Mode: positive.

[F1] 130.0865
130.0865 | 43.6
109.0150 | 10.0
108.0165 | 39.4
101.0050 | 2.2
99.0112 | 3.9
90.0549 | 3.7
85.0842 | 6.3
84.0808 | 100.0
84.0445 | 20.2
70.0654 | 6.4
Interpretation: C6H12NO2+; most likely C6H11NO2 as [M+H]+. No structure assigned. Class: Carboxylic acids and derivatives. RT = 16 s.
Fragment ions: 130.0865 precursor | 84.0808 C5H10N+ (CH2O2 lost) | 84.0445 C4H6NO+ (C2H6O lost) | 70.0654 C4H8N+ (C2H4O2 lost)
Chance of each structure for C6H11NO2 [M+H]+: Pipecolic acid, O=C(O)C1CCCCN1, p=0.33 | not listed, p=0.67

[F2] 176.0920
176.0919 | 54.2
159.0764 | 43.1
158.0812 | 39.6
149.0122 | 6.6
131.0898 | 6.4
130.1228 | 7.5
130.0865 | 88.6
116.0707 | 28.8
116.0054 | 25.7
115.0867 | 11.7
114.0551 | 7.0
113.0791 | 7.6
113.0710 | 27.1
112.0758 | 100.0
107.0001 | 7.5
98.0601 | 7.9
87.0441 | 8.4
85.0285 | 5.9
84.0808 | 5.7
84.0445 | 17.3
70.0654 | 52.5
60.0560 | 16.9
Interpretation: C7H14NO4+; most likely C7H13NO4 as [M+H]+. No structure assigned. Class: Carboxylic acids and derivatives. RT = 16 s.
Fragment ions: 176.0919 precursor | 158.0812 C7H12NO3+ (H2O lost) | 130.0865 C6H12NO2+ (CH2O2 lost) | 116.0707 C5H10NO2+ (C2H4O2 lost) | 114.0551 C5H8NO2+ (C2H6O2 lost) | 112.0758 C6H10NO+ (CH2O2 + H2O lost) | 98.0601 C5H8NO+ (C2H6O3 lost) | 87.0441 C4H7O2+ (C3H7NO2 lost) | 85.0285 C4H5O2+ (C3H9NO2 lost) | 84.0808 C5H10N+ (C2H4O4 lost) | 84.0445 C4H6NO+ (C3H8O3 lost) | 70.0654 C4H8N+ (C3H6O4 lost)
Chance of each structure for C7H13NO4 [M+H]+: 2-aminoheptanedioic acid, NC(CCCCC(=O)O)C(=O)O, p=0.10 | 2-(ethylamino)pentanedioic acid, CCNC(CCC(=O)O)C(=O)O, p=0.03 | not listed, p=0.87

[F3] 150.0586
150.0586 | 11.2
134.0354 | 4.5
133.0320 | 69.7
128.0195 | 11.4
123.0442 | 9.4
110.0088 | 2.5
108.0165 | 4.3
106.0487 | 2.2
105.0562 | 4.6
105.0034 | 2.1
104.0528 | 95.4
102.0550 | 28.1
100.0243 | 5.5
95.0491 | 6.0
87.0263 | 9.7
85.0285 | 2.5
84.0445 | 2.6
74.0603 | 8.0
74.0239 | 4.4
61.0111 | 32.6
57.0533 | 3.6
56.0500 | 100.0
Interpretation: [M+H]+ of Methionine (C5H11NO2S); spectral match. CSCCC(N)C(=O)O. (Organic acids and derivatives / Carboxylic acids and derivatives). RT = 18 s.
Fragment ions: 150.0586 precursor | 133.0320 C5H9O2S+ (NH3 lost) | 104.0528 C4H10NS+ (CH2O2 lost) | 102.0550 C4H8NO2+ (CH4S lost) | 87.0263 C4H7S+ (CH5NO2 lost) | 85.0285 C4H5O2+ (CH7NS lost) | 84.0445 C4H6NO+ (CH6OS lost) | 74.0603 C3H8NO+ (C2H4OS lost) | 74.0239 C2H4NO2+ (C3H8S lost) | 61.0111 C2H5S+ (C3H7NO2 lost) | 56.0500 C3H6N+ (C2H6O2S lost)

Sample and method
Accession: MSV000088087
